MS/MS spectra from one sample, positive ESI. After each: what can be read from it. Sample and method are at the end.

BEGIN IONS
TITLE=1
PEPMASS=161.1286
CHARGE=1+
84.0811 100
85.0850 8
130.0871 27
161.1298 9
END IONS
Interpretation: The ion is C7H17N2O2+. Confidence 1.00. It comes off at 922 s. CE 20.
Peak assignments: 84.0811 C5H10N+ (loss of C2H7NO2) | 130.0871 C6H12NO2+ (loss of CH5N) | 161.1298 precursor

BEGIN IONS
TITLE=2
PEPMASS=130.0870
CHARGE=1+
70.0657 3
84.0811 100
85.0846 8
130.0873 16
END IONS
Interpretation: Ion C6H12NO2+, likely [M+H]+ of C6H11NO2; structure open. Likely class: Carboxylic acids and derivatives. Confidence 0.97. It comes off at 968 s. CE 20.
Peak assignments: 84.0811 C5H10N+ (loss of CH2O2) | 130.0873 precursor

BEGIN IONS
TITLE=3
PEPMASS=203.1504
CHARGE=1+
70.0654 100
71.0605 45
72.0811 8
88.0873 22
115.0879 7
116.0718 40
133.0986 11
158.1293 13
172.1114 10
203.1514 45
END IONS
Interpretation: [M+H]+, C8H18N4O2, N(C)C(=NC)NCCCC(N)C(=O)O, Symmetric dimethylarginine [level 2]. (Organic acids and derivatives / Carboxylic acids and derivatives). It comes off at 867 s. CE 20.
Peak assignments: 70.0654 C4H8N+ | 71.0605 C3H7N2+ | 72.0811 C4H10N+ | 88.0873 C3H10N3+ | 115.0879 C5H11N2O+ (loss of C3H8N2O) | 116.0718 C5H10NO2+ (piece *CCCC(N)C(=O)O) | 133.0986 C5H13N2O2+ (piece *NCCCC(N)C(=O)O) | 158.1293 C7H16N3O+ (loss of CH3NO) | 203.1514 precursor

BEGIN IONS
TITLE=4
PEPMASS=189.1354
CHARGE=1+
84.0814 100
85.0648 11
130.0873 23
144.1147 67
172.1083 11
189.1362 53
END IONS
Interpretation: The ion is C7H17N4O2+. Likely class: Carboxylic acids and derivatives. Confidence 1.00. It comes off at 996 s. CE 20.
Peak assignments: 84.0814 C5H10N+ | 85.0648 C5H9O+ | 130.0873 C6H12NO2+ (loss of CH5N3) | 144.1147 C6H14N3O+ (loss of CH3NO) | 172.1083 C7H14N3O2+ (loss of NH3) | 189.1362 precursor

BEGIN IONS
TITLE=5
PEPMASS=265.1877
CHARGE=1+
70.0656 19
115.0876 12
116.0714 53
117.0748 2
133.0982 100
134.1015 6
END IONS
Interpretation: The ion is C10H25N4O4+. Likely class: Carboxylic acids and derivatives. Confidence 1.00. It comes off at 996 s. CE 20.
Peak assignments: 70.0656 C4H8N+ | 115.0876 C5H11N2O+ | 116.0714 C5H10NO2+ | 133.0982 C5H13N2O2+

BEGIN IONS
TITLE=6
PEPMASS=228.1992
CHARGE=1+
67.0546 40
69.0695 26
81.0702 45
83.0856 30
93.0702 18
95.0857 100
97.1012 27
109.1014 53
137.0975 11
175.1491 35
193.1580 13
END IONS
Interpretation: The ion is C13H26NO2+. Confidence 1.00. It comes off at 1663 s. CE 20.
Peak assignments: 67.0546 C5H7+ | 69.0695 C5H9+ | 81.0702 C6H9+ | 83.0856 C6H11+ | 93.0702 C7H9+ | 95.0857 C7H11+ | 97.1012 C7H13+ | 109.1014 C8H13+ | 175.1491 C13H19+ (loss of 2 H2O + NH3) | 193.1580 C13H21O+ (loss of H2O + NH3)

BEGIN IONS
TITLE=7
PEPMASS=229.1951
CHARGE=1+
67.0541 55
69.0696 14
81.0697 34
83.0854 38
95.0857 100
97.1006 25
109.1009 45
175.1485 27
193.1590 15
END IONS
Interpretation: The ion is C17H25+. Confidence 0.98. It comes off at 1657 s. CE 20.
Peak assignments: 67.0541 C5H7+ | 69.0696 C5H9+ | 81.0697 C6H9+ | 83.0854 C6H11+ | 95.0857 C7H11+ | 97.1006 C7H13+ | 109.1009 C8H13+ | 175.1485 C13H19+ (loss of C4H6)

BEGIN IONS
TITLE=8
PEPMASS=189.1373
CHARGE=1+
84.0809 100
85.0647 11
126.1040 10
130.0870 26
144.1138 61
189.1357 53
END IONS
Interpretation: The ion is C7H17N4O2+. Confidence 1.00. It comes off at 1000 s. CE 20.
Peak assignments: 84.0809 C5H10N+ | 85.0647 C5H9O+ | 126.1040 C6H12N3+ (loss of CH5NO2) | 130.0870 C6H12NO2+ (loss of CH5N3) | 144.1138 C6H14N3O+ (loss of CH3NO) | 189.1357 precursor

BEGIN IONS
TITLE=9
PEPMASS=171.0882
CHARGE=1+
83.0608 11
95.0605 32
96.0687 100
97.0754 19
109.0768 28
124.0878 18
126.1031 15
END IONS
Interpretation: The ion is C6H11N4O2+. Confidence 0.98. It comes off at 807 s. CE 20.
Peak assignments: 83.0608 C4H7N2+ (loss of C2H4N2O2) | 95.0605 C5H7N2+ (loss of CH4N2O2) | 97.0754 C5H9N2+ (loss of CH2N2O2)

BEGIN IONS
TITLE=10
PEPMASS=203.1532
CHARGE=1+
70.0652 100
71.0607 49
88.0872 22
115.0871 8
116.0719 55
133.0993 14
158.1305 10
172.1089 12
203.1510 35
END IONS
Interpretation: The ion is C8H19N4O2+. Likely class: Carboxylic acids and derivatives. Confidence 0.92. It comes off at 863 s. CE 20.
Peak assignments: 70.0652 C4H8N+ | 71.0607 C3H7N2+ | 88.0872 C3H10N3+ | 115.0871 C5H11N2O+ (loss of C3H8N2O) | 116.0719 C5H10NO2+ (loss of C3H9N3) | 133.0993 C5H13N2O2+ (loss of C3H6N2) | 158.1305 C7H16N3O+ (loss of CH3NO) | 172.1089 C7H14N3O2+ (loss of CH5N) | 203.1510 precursor
Ranked candidates for C8H18N4O2 [M+H]+: Symmetric dimethylarginine, CN=C(NC)NCCCC(N)C(=O)O 0.16 | N,N-dimethylarginine, [H]N=C(NCCCC(N)C(=O)O)N(C)C 0.04 | not listed 0.80

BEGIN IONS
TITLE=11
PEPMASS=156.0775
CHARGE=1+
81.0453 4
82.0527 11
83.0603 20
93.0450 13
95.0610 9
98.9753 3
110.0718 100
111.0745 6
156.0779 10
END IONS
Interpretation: Putatively histidine (C6H9N3O2, [M+H]+): NC(Cc1cnc[nH]1)C(=O)O. It comes off at 782 s. CE 20.
Peak assignments: 81.0453 C4H5N2+ (piece *Cc1cnc[nH]1) | 83.0603 C4H7N2+ (piece *Cc1cnc[nH]1) | 93.0450 C5H5N2+ (loss of CH5NO2) | 95.0610 C5H7N2+ (loss of CH3NO2) | 110.0718 C5H8N3+ histidine immonium | 156.0779 precursor

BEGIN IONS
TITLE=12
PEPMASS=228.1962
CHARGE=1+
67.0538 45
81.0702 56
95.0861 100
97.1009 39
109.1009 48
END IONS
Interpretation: The ion is C13H26NO2+. Confidence 1.00. It comes off at 1755 s. CE 20.
Peak assignments: 67.0538 C5H7+ | 81.0702 C6H9+ | 95.0861 C7H11+ | 97.1009 C7H13+ | 109.1009 C8H13+

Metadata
Species: Homo sapiens
Mass spectrometer: Bruker Impact II QqTOF
Study design: Serum metabolomics of adults with NAFLD-related cirrhosis, grouped as compensated or decompensated at baseline. The study asks whether serum metabolic signatures support gut microbial signatures of hepatic decompensation.
Run details: material: serum; method: HILIC; SeQuant ZIC-pHILIC Column; Bruker Impact II QqTOF; clinical group: compensated NAFLD-related cirrhosis; chromatography: HILIC; SeQuant ZIC-pHILIC Column
Study: Cirrhosis-related metabolomics study
Repository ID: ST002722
